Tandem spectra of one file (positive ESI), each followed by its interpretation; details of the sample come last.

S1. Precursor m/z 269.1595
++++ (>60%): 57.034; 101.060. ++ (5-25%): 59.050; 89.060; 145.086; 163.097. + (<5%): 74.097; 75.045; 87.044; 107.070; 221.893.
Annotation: Ion C11H25O7+, likely [M+H]+ of C11H24O7; structure open. Retention time: 1.4 min.
Assigned peaks: 57.034: C3H5O+; 59.050: C3H7O+; 89.060: C4H9O2+ (loss of C7H16O5); 101.060: C5H9O2+ (loss of C6H16O5); 145.086: C7H13O3+ (loss of C4H12O4); 163.097: C7H15O4+ (loss of C4H10O3)
Ranked candidates for C11H24O7 [M+H]+: 1,3-bis[2-(2-hydroxyethoxy)ethoxy]propan-2-ol, OCCOCCOCC(O)COCCOCCO 21%; 2-[2-[2,3-bis(2-hydroxyethoxy)propoxy]ethoxy]ethanol, OCCOCCOCC(COCCO)OCCO 9%; 2-[2-[1,3-bis(2-hydroxyethoxy)propan-2-yloxy]ethoxy]ethanol, OCCOCCOC(COCCO)COCCO 7%; OCCOCCOCC(CO)OCCOCCO (in silico) 3%; other 60%

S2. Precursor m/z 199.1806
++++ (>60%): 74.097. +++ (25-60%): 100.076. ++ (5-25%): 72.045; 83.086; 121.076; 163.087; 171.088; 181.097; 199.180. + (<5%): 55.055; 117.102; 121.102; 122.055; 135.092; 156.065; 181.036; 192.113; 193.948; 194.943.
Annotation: Ion C11H23N2O+, likely [M+H]+ of C11H22N2O; structure open. Retention time: 1.1 min.
Assigned peaks: 72.045: C3H6NO+ (loss of C8H17N); 74.097: C4H12N+ (loss of C7H11NO); 83.086: C6H11+ (loss of C5H12N2O); 100.076: C5H10NO+ (loss of C6H13N); 199.180: precursor
Ranked candidates for C11H22N2O [M+H]+: 3-cyclohexyl-1,1-diethylurea, CCN(CC)C(=O)NC1CCCCC1 16%; 3-(cyclopentylmethyl)-1,1-diethylurea, CCN(CC)C(=O)NCC1CCCC1 5%; other 79%

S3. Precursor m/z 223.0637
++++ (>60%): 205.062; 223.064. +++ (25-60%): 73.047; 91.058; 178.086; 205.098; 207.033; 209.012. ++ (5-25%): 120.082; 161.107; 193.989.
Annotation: No confident match or formula. Retention time: 1.2 min.

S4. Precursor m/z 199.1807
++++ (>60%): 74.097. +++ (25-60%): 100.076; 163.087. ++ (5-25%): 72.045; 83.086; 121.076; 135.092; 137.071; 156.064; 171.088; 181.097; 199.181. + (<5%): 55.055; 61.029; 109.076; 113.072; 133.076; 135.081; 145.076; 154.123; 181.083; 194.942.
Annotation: Ion C11H23N2O+, likely [M+H]+ of C11H22N2O; structure open. Retention time: 1.2 min.
Assigned peaks: 72.045: C3H6NO+ (loss of C8H17N); 74.097: C4H12N+ (loss of C7H11NO); 83.086: C6H11+ (loss of C5H12N2O); 100.076: C5H10NO+ (loss of C6H13N); 199.181: precursor
Ranked candidates for C11H22N2O [M+H]+: 3-cyclohexyl-1,1-diethylurea, CCN(CC)C(=O)NC1CCCCC1 16%; 3-(cyclopentylmethyl)-1,1-diethylurea, CCN(CC)C(=O)NCC1CCCC1 5%; other 79%

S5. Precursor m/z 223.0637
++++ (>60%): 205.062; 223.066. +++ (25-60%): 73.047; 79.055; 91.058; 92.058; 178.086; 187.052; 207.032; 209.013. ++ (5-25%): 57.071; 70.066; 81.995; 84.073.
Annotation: No confident match or formula. Retention time: 1.5 min.

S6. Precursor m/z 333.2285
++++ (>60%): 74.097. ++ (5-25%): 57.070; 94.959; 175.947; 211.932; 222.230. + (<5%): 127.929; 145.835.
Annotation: Unknown. Retention time: 1.4 min.

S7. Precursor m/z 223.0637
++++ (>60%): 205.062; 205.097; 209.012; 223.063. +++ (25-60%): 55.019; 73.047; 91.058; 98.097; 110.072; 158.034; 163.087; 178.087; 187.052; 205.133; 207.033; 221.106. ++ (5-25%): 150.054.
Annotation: Unassigned. Retention time: 0.9 min.

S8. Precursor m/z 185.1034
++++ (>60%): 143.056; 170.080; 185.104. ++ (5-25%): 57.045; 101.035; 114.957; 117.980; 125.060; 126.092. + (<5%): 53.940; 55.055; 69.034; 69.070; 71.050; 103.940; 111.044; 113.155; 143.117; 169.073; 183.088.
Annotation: The ion is C7H13N4O2+. Possibly formed in the source. Retention time: 1.5 min.
Assigned peaks: 57.045: C2H5N2+ (loss of C5H8N2O2); 101.035: C3H5N2O2+ (loss of C4H8N2); 143.056: C4H7N4O2+ (loss of C3H6); 169.073: C6H9N4O2+ (loss of CH4); 170.080: C6H10N4O2+•; 185.104: precursor

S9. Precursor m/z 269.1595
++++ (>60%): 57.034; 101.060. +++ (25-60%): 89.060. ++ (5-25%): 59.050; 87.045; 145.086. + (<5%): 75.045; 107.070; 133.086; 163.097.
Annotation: Ion C11H25O7+, likely [M+H]+ of C11H24O7; structure open. Retention time: 1.6 min.
Assigned peaks: 57.034: C3H5O+; 59.050: C3H7O+; 87.045: C4H7O2+ (loss of C7H18O5); 89.060: C4H9O2+ (loss of C7H16O5); 101.060: C5H9O2+ (loss of C6H16O5); 145.086: C7H13O3+ (loss of C4H12O4)
Ranked candidates for C11H24O7 [M+H]+: 1,3-bis[2-(2-hydroxyethoxy)ethoxy]propan-2-ol, OCCOCCOCC(O)COCCOCCO 21%; 2-[2-[2,3-bis(2-hydroxyethoxy)propoxy]ethoxy]ethanol, OCCOCCOCC(COCCO)OCCO 9%; 2-[2-[1,3-bis(2-hydroxyethoxy)propan-2-yloxy]ethoxy]ethanol, OCCOCCOC(COCCO)COCCO 7%; OCCOCCOCC(CO)OCCOCCO (in silico) 3%; other 60%

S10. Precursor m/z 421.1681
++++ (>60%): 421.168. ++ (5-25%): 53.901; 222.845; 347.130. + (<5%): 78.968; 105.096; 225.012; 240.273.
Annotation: No confident match or formula. Retention time: 1.6 min.

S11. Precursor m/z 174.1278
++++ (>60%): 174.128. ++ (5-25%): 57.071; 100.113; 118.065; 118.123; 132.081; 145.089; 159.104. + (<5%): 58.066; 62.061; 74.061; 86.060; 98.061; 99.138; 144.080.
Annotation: Ion C12H16N+, likely [M+H]+ of C12H15N; structure open. Retention time: 1.1 min.
Assigned peaks: 57.071: C4H9+ (loss of C8H7N); 58.066: C3H8N+ (loss of C9H8); 118.065: C8H8N+ (loss of C4H8); 132.081: C9H10N+ (loss of C3H6); 145.089: C10H11N+•; 159.104: C11H13N+•; 174.128: precursor
Ranked candidates for C12H15N [M+H]+: 2,2,4-Trimethyl-1,2-dihydroquinoline, CC1=CC(C)(C)Nc2ccccc21 39%; CC1Cc2cccc3c2N1C(C)C3 4%; other 57%

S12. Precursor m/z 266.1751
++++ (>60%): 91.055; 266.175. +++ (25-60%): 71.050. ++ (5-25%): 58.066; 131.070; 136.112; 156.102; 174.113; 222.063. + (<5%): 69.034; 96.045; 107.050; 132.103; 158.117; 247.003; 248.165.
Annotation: The ion is C15H24NO3+. Retention time: 1.5 min.
Assigned peaks: 58.066: C3H8N+; 71.050: C4H7O+ (loss of C11H17NO2); 91.055: C7H7+ (loss of C8H17NO3); 96.045: C5H6NO+ (loss of C10H18O2); 107.050: C7H7O+ (loss of C8H17NO2); 131.070: C6H11O3+ (loss of C9H13N); 136.112: C9H14N+ (loss of C6H10O3); 156.102: C8H14NO2+ (loss of C7H10O); 174.113: C8H16NO3+ (loss of C7H8); 266.175: precursor

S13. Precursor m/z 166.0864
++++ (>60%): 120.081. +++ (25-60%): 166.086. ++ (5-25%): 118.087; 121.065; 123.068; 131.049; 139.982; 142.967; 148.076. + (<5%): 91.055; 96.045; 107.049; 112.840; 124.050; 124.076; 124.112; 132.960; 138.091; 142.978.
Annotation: Ion C9H12NO2+, likely [M+H]+ of C9H11NO2; structure open. Retention time: 1.1 min.
Assigned peaks: 120.081: C8H10N+ (loss of CH2O2); 121.065: C8H9O+ (loss of CH3NO); 131.049: C9H7O+ (loss of H2O + NH3); 148.076: C9H10NO+ (loss of H2O); 166.086: precursor

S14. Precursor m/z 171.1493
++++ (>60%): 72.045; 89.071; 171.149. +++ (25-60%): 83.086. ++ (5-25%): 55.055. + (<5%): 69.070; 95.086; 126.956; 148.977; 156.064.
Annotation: Ion C9H19N2O+, likely [M+H]+ of C9H18N2O; structure open. Retention time: 1.0 min.
Assigned peaks: 55.055: C4H7+ (loss of C5H12N2O); 72.045: C3H6NO+ (loss of C6H13N); 83.086: C6H11+ (loss of C3H8N2O); 89.071: C3H9N2O+ (loss of C6H10); 171.149: precursor
Ranked candidates for C9H18N2O [M+H]+: 3-Cyclohexyl-1,1-dimethylurea, CN(C)C(=O)NC1CCCCC1 24%; other 76%

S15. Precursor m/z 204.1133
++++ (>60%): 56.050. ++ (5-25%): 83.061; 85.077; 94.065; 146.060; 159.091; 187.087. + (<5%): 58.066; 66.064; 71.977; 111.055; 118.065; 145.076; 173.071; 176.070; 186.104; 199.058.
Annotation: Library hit: 4-Aminoantipyrine; C11H13N3O; [M+H]+; Cc1c(N)c(=O)n(-c2ccccc2)n1C. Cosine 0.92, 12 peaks. Retention time: 1.6 min.
Assigned peaks: 56.050: C3H6N+ (loss of C8H8N2O); 58.066: C3H8N+ (loss of C8H6N2O); 83.061: C4H7N2+ (loss of C7H7NO); 85.077: C4H9N2+ (loss of C7H5NO); 94.065: C6H8N+ (loss of C5H6N2O); 111.055: C5H7N2O+ (loss of C6H7N); 118.065: C8H8N+ (loss of C3H6N2O); 145.076: C9H9N2+ (loss of C2H5NO); 146.060: C9H8NO+ (loss of C2H6N2); 159.091: C10H11N2+ (loss of CH3NO); 173.071: C10H9N2O+ (loss of CH5N); 187.087: C11H11N2O+ (loss of NH3)

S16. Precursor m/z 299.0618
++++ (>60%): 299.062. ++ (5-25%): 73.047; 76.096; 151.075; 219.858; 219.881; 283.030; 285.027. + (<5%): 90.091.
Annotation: Unassigned. Retention time: 0.9 min.

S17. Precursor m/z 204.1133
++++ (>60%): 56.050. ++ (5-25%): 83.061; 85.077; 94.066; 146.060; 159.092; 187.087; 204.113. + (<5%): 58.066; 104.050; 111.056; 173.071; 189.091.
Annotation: [M+H]+ of 4-Aminoantipyrine (C11H13N3O); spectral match. Cc1c(N)c(=O)n(-c2ccccc2)n1C. Retention time: 1.5 min.
Assigned peaks: 56.050: C3H6N+ (loss of C8H8N2O); 58.066: C3H8N+ (loss of C8H6N2O); 83.061: C4H7N2+ (loss of C7H7NO); 85.077: C4H9N2+ (loss of C7H5NO); 94.066: C6H8N+ (loss of C5H6N2O); 104.050: C7H6N+ (loss of C4H8N2O); 111.056: C5H7N2O+ (loss of C6H7N); 146.060: C9H8NO+ (loss of C2H6N2); 159.092: C10H11N2+ (loss of CH3NO); 173.071: C10H9N2O+ (loss of CH5N); 187.087: C11H11N2O+ (loss of NH3); 204.113: precursor

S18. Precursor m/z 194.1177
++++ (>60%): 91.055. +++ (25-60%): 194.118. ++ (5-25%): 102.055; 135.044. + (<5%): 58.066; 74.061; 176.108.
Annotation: The ion is C11H16NO2+. Retention time: 1.4 min.
Assigned peaks: 91.055: C7H7+ (loss of C4H9NO2); 102.055: C4H8NO2+ (loss of C7H8); 135.044: C8H7O2+ (loss of C3H9N); 194.118: precursor

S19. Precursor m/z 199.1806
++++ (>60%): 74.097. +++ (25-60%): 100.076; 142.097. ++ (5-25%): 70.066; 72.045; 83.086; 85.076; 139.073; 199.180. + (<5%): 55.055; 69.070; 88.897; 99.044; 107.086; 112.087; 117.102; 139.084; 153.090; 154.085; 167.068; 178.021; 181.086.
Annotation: Ion C11H23N2O+, likely [M+H]+ of C11H22N2O; structure open. Retention time: 1.4 min.
Assigned peaks: 70.066: C4H8N+ (loss of C7H15NO); 72.045: C3H6NO+ (loss of C8H17N); 74.097: C4H12N+ (loss of C7H11NO); 83.086: C6H11+ (loss of C5H12N2O); 85.076: C4H9N2+ (loss of C7H14O); 100.076: C5H10NO+ (loss of C6H13N); 199.180: precursor
Ranked candidates for C11H22N2O [M+H]+: 3-cyclohexyl-1,1-diethylurea, CCN(CC)C(=O)NC1CCCCC1 20%; other 80%

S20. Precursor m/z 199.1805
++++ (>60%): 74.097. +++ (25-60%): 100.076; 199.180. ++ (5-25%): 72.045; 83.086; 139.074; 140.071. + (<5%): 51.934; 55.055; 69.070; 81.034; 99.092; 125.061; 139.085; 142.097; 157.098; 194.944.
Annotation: Ion C11H23N2O+, likely [M+H]+ of C11H22N2O; structure open. Retention time: 1.3 min.
Assigned peaks: 72.045: C3H6NO+ (loss of C8H17N); 74.097: C4H12N+ (loss of C7H11NO); 83.086: C6H11+ (loss of C5H12N2O); 100.076: C5H10NO+ (loss of C6H13N); 199.180: precursor
Ranked candidates for C11H22N2O [M+H]+: 3-cyclohexyl-1,1-diethylurea, CCN(CC)C(=O)NC1CCCCC1 20%; other 80%

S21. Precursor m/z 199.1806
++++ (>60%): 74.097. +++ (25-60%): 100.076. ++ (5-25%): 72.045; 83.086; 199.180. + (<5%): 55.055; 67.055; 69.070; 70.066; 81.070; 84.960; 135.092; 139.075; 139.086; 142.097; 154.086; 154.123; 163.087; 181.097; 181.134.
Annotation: Ion C11H23N2O+, likely [M+H]+ of C11H22N2O; structure open. Retention time: 1.0 min.
Assigned peaks: 72.045: C3H6NO+ (loss of C8H17N); 74.097: C4H12N+ (loss of C7H11NO); 83.086: C6H11+ (loss of C5H12N2O); 100.076: C5H10NO+ (loss of C6H13N); 199.180: precursor
Ranked candidates for C11H22N2O [M+H]+: 3-cyclohexyl-1,1-diethylurea, CCN(CC)C(=O)NC1CCCCC1 20%; other 80%

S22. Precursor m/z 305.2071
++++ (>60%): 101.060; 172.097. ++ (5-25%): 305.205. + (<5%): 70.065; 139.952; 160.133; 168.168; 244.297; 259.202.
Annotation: Ion formula probably C14H29N2O5+. Retention time: 1.0 min.
Assigned peaks: 101.060: C5H9O2+; 160.133: C8H18NO2+ (loss of C6H11NO3); 172.097: C8H14NO3+ (loss of C6H15NO2); 305.205: precursor

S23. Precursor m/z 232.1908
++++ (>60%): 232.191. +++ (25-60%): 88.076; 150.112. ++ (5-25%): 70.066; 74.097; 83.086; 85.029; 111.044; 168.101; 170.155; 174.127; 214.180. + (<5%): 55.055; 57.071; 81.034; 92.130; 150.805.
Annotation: Ion C12H26NO3+, likely [M+H]+ of C12H25NO3; structure open. Retention time: 1.2 min.
Assigned peaks: 55.055: C4H7+ (loss of C8H19NO3); 57.071: C4H9+ (loss of C8H17NO3); 70.066: C4H8N+ (loss of C8H18O3); 74.097: C4H12N+ (loss of C8H14O3); 81.034: C5H5O+ (loss of C7H21NO2); 83.086: C6H11+ (loss of C6H15NO3); 85.029: C4H5O2+ (loss of C8H21NO); 88.076: C4H10NO+ (loss of C8H16O2); 111.044: C6H7O2+ (loss of C6H19NO); 150.112: C6H16NO3+ (loss of C6H10); 170.155: C10H20NO+ (loss of C2H6O2); 214.180: C12H24NO2+ (loss of H2O); 232.191: precursor
Ranked candidates for C12H25NO3 [M+H]+: 2-[cyclohexyl-[2-(2-hydroxyethoxy)ethyl]amino]ethanol, OCCOCCN(CCO)C1CCCCC1 48%; other 52%

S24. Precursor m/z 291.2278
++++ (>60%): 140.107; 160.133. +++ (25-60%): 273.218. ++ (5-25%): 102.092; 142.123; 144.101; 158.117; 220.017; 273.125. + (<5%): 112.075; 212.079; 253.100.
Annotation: Ion C14H31N2O4+, likely [M+H]+ of C14H30N2O4; structure open. Retention time: 0.9 min.
Assigned peaks: 102.092: C5H12NO+ (loss of C9H19NO3); 112.075: C6H10NO+ (loss of C8H21NO3); 140.107: C8H14NO+ (loss of C6H17NO3); 142.123: C8H16NO+ (loss of C6H15NO3); 144.101: C7H14NO2+ (loss of C7H17NO2); 158.117: C8H16NO2+ (loss of C6H15NO2); 160.133: C8H18NO2+ (loss of C6H13NO2); 273.218: C14H29N2O3+ (loss of H2O)

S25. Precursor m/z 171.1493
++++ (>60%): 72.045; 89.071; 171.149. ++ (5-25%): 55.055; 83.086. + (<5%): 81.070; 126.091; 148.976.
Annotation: Ion C9H19N2O+, likely [M+H]+ of C9H18N2O; structure open. Retention time: 1.3 min.
Assigned peaks: 55.055: C4H7+ (loss of C5H12N2O); 72.045: C3H6NO+ (loss of C6H13N); 83.086: C6H11+ (loss of C3H8N2O); 89.071: C3H9N2O+ (loss of C6H10); 171.149: precursor
Ranked candidates for C9H18N2O [M+H]+: 3-Cyclohexyl-1,1-dimethylurea, CN(C)C(=O)NC1CCCCC1 24%; other 76%

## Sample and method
Source given for the study: environmental samples
Instrument: Q Exactive HF
Preparation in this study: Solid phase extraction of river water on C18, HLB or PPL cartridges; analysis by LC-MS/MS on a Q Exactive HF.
Material: river water dissolved organic matter
Extract: PPL solid phase extraction
Project: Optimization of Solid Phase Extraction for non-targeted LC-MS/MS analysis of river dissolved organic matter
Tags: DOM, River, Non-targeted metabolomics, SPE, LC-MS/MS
